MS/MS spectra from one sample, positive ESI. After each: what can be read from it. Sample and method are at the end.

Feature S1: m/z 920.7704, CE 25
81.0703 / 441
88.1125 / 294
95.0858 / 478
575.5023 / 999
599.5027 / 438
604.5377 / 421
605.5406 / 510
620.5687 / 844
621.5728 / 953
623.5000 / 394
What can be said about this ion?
Composition C59H102NO6+; not identified further. Class: Glycerolipids. Retention time: 1032 s.
Peaks:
605.5406 = C38H71NO4+•
599.5027 = C39H67O4+
575.5023 = C37H67O4+
95.0858 = C7H11+
81.0703 = C6H9+

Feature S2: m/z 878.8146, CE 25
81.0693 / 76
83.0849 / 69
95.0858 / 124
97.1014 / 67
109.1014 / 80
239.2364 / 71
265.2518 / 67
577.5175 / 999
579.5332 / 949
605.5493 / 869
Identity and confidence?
[M+NH4]+ of TG 52:1, C55H104O6 (rule-based lipid annotation). Retention time: 1033 s.
Peaks:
605.5493 = C39H73O4+
579.5332 = C37H71O4+
577.5175 = C37H69O4+
239.2364 = C16H31O+
109.1014 = C8H13+
97.1014 = C7H13+
95.0858 = C7H11+
83.0849 = C6H11+
81.0693 = C6H9+

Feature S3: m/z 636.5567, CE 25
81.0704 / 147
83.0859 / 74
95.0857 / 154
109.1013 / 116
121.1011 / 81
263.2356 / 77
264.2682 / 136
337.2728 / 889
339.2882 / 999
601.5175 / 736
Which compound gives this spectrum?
Level 3: DG 18:1_18:2 | C39H70O5 | [M+NH4]+. Retention time: 1035 s.
Peaks:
601.5175 = C39H69O4+ (loss of H2O + NH3)
337.2728 = C21H37O3+
264.2682 = C18H34N+
121.1011 = C9H13+
109.1013 = C8H13+
95.0857 = C7H11+
83.0859 = C6H11+
81.0704 = C6H9+

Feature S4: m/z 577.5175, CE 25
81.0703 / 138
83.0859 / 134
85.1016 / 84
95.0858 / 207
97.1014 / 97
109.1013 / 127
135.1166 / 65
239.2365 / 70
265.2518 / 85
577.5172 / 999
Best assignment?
Composition C37H69O4+; not identified further. Retention time: 1033 s.
Peaks:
577.5172 = C37H69O4+ (precursor)
239.2365 = C16H31O+
135.1166 = C10H15+
109.1013 = C8H13+
97.1014 = C7H13+
95.0858 = C7H11+
85.1016 = C6H13+
83.0859 = C6H11+
81.0703 = C6H9+

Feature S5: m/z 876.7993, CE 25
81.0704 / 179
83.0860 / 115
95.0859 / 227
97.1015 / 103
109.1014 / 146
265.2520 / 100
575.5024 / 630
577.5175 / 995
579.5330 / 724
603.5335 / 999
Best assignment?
Lipid: TG 52:2 (C55H102O6, [M+NH4]+). Retention time: 1034 s.
Peaks:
603.5335 = C39H71O4+
577.5175 = C37H69O4+
575.5024 = C37H67O4+
265.2520 = C18H33O+
109.1014 = C8H13+
97.1015 = C7H13+
95.0859 = C7H11+
83.0860 = C6H11+
81.0704 = C6H9+

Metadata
Organism: Mus musculus
Mass spectrometer: Thermo Q Exactive Plus Orbitrap
Treatment: 24 h fasting, no NAC
Material: liver
Genotype: wild type
Method: positive mode, reversed phase C18
Sample: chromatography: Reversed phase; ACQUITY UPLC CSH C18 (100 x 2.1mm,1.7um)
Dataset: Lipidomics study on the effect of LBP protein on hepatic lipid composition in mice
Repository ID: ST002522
